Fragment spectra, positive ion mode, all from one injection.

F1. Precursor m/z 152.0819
S (above 20% of base peak): 152.082 [C7H10N3O+ precursor] / 110.071 [C5H8N3+ (loss of C2H2O)] / 88.004 / 124.087 [C6H10N3+ (loss of CO)]
M (5-20%): 89.002 / 83.061 [C4H7N2+ (loss of C3H3NO)] / 134.071 [C7H8N3+ (loss of H2O)] / 111.055 [C5H7N2O+ (loss of C2H3N)] / 110.060 [C6H8NO+ (loss of CH2N2)] / 68.050 [C4H6N+ (loss of C3H4N2O)] / 69.045 [C3H5N2+ (loss of C4H5NO)] / 70.958 / 97.009 / 135.055 [C7H7N2O+ (loss of NH3)] / 111.067
W (below 5%): 67.030 [C3H3N2+ (loss of C4H7NO)] / 109.077 [C6H9N2+ (loss of HNCO)] / 111.092
Interpretation: Ion formula C7H10N3O+; adduct and structure open. Estimated probability 1.00. Elutes at 11.7 min.
Possible structures for C7H11N3O2 [M+H-H2O]+ (probability): 3-amino-4-(1H-imidazol-5-yl)butanoic acid, NC(CC(=O)O)Cc1cnc[nH]1, p=0.30 | 1-Methyl-L-histidine, Cn1cnc(CC(N)C(=O)O)c1, p=0.04 | other, p=0.66

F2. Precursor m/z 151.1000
S (above 20% of base peak): 151.098 [C7H11N4+ precursor] / 83.061 [C4H7N2+ (loss of C3H4N2)] / 109.076 [C6H9N2+ (loss of CH2N2)] / 69.045 [C3H5N2+ (loss of C4H6N2)] / 110.071 [C5H8N3+ (loss of C2H3N)] / 134.071 [C7H8N3+ (loss of NH3)] / 133.076 / 110.084
M (5-20%): 110.060 / 97.010 / 68.050 [C4H6N+ (loss of C3H5N3)] / 124.087 [C6H10N3+ (loss of HCN)] / 88.005 / 111.067 [C4H7N4+ (loss of C3H4)] / 108.055 [C5H6N3+ (loss of C2H5N)]
W (below 5%): 60.977 / 102.981 / 134.062
Interpretation: Ion formula C7H11N4+; adduct and structure open. Estimated probability 0.92. Elutes at 11.8 min.

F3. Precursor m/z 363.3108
S (above 20% of base peak): 89.060 / 57.070 [C4H9+] / 133.086 / 71.086 [C5H11+] / 85.101 [C6H13+]
M (5-20%): 195.123 [C8H19O5+ (loss of C12H24)] / 107.070 [C4H11O3+] / 59.049
W (below 5%): 151.097 [C6H15O4+] / 106.889 / 108.036
Interpretation: Formula C20H42O5, ion [M+H]+. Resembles 3,6,9,12-Tetraoxatetracosan-1-ol (CCCCCCCCCCCCOCCOCCOCCOCCO) but not peak for peak; possibly an isomer. Chain isomers are possible. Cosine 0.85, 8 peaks. Elutes at 10.7 min.

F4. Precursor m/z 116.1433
S (above 20% of base peak): 116.144 [C7H18N+ precursor] / 74.097 [C4H12N+ (loss of C3H6)] / 98.096
M (5-20%): 74.938
W (below 5%): 73.076 / 56.050 / 72.056 / 59.974 / 74.060
Interpretation: C7H18N+; most likely C7H17N as [M+H]+. No structure assigned. Class: Organonitrogen compounds. Estimated probability 0.95. Elutes at 12.8 min.

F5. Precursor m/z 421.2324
S (above 20% of base peak): 421.232 [C18H39NaO7P+ precursor] / 146.982 [C2H5NaO4P+] / 321.144 [C12H27NaO6P+ (loss of C6H12O)] / 221.055 [C6H15NaO5P+]
M (5-20%): 155.010
W (below 5%): 203.045 [C6H13NaO4P+] / 88.914
Interpretation: C18H39NaO7P+; most likely C18H39O7P as [M+Na]+. No structure assigned. Estimated probability 0.99. Elutes at 10.6 min.

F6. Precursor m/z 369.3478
S (above 20% of base peak): 86.060 [C4H8NO+] / 103.086 [C4H11N2O+] / 85.076 [C4H9N2+]
M (5-20%): 91.913 / 309.325 [C20H41N2+ (loss of C2H4O2)] / 323.869 / 310.310 [C20H40NO+ (loss of C2H5NO)] / 303.785 / 116.015 / 138.078
Interpretation: C22H45N2O2+; most likely C22H44N2O2 as [M+H]+. No structure assigned. Estimated probability 0.97. Elutes at 10.8 min.
Possible structures for C22H44N2O2 [M+H]+ (probability): CCCCCCCCCCCCCCCCCC(=O)NCCNC(C)=O (in silico), p=0.17 | other, p=0.83

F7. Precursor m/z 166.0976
S (above 20% of base peak): 124.087 [C6H10N3+ (loss of C2H2O)] / 115.964 / 166.097 [C8H12N3O+ precursor]
M (5-20%): 83.061 [C4H7N2+ (loss of C4H5NO)] / 148.087 [C8H10N3+ (loss of H2O)] / 116.972 / 125.072 [C6H9N2O+ (loss of C2H3N)] / 125.082 / 133.975 / 84.946
W (below 5%): 125.972 / 102.956 / 126.066 / 125.090 / 59.061 / 149.071
Interpretation: C8H12N3O+; most likely C8H11N3O as [M+H]+. No structure assigned. Estimated probability 0.93. Elutes at 11.7 min.

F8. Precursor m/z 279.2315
S (above 20% of base peak): 95.049 [C6H7O+ (loss of C12H24O)] / 279.231 [C18H31O2+ precursor] / 221.190 [C15H25O+ (loss of C3H6O)] / 95.086 [C7H11+ (loss of C11H20O2)] / 81.070 [C6H9+ (loss of C12H22O2)] / 109.065 [C7H9O+ (loss of C11H22O)] / 81.034 [C5H5O+ (loss of C13H26O)]
M (5-20%): 71.086 [C5H11+] / 109.101 [C8H13+ (loss of C10H18O2)] / 57.070 [C4H9+] / 67.055 [C5H7+] / 121.101 [C9H13+ (loss of C9H18O2)] / 93.070 [C7H9+ (loss of C11H22O2)] / 149.023 / 99.044 [C5H7O2+ (loss of C13H24)] / 219.057 / 133.101 [C10H13+ (loss of C8H18O2)] / 85.101 [C6H13+ (loss of C12H18O2)]
Interpretation: Ion formula C18H31O2+; adduct and structure open. Estimated probability 0.99. Elutes at 10.6 min.

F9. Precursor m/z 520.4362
S (above 20% of base peak): 177.055 [C10H9O3+] / 149.060 [C9H9O2+]
M (5-20%): 57.070 [C4H9+] / 71.086 [C5H11+]
W (below 5%): 233.117 [C14H17O3+] / 178.058 / 85.101 [C6H13+] / 451.701 / 195.066 / 339.696 / 262.900 / 213.077 / 148.002 / 118.993
Interpretation: C32H58NO4+; most likely C32H54O4 as [M+NH4]+. No structure assigned. Estimated probability 0.98. Elutes at 11.6 min.

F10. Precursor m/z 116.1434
S (above 20% of base peak): 116.143 [C7H18N+ precursor] / 74.097 [C4H12N+ (loss of C3H6)] / 98.097
W (below 5%): 98.071 / 56.050 / 70.065 / 74.938 / 72.056 / 71.086 [C5H11+ (loss of C2H7N)] / 74.060 / 76.040 / 72.082 [C4H10N+ (loss of C3H8)]
Interpretation: C7H18N+; most likely C7H17N as [M+H]+. No structure assigned. Estimated probability 0.96. Elutes at 13.3 min.

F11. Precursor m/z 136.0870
S (above 20% of base peak): 136.087 [C7H10N3+ precursor] / 109.076 [C6H9N2+ (loss of HCN)]
M (5-20%): 95.061 [C5H7N2+ (loss of C2H3N)]
W (below 5%): 106.910
Interpretation: C7H10N3+; most likely C7H9N3 as [M+H]+. No structure assigned. Estimated probability 0.93. Elutes at 11.8 min.
Possible structures for C7H9N3 [M+H]+ (probability): 6,7-dihydro-5H-cyclopenta[d]pyrimidin-4-amine, Nc1ncnc2c1CCC2, p=0.28 | 4-methyl-6,7-dihydro-5H-pyrrolo[2,3-d]pyrimidine, Cc1ncnc2c1CCN2, p=0.03 | other, p=0.69

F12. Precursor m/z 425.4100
S (above 20% of base peak): 170.154 [C10H20NO+] / 282.279 [C18H36NO+ (loss of C8H17NO)] / 169.170 [C10H21N2+] / 187.181 [C10H23N2O+]
M (5-20%): 281.295 [C18H37N2+ (loss of C8H16O2)] / 299.306 [C18H39N2O+ (loss of C8H14O)] / 312.288 [C19H38NO2+ (loss of C7H15N)]
W (below 5%): 324.861 / 181.099 / 86.882 / 109.132 / 50.895
Interpretation: C26H53N2O2+; most likely C26H52N2O2 as [M+H]+. No structure assigned. Estimated probability 0.99. Elutes at 11.0 min.
Possible structures for C26H52N2O2 [M+H]+ (probability): CCCCCCCCCCCCCCCC(=O)NCCNC(=O)CCCCCCC (in silico), p=0.20 | other, p=0.80

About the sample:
Acquired on: Q Exactive
This injection: run type: blank
Study: ABX 3D Mouse Plates 22-28
Tags: 3DMouse
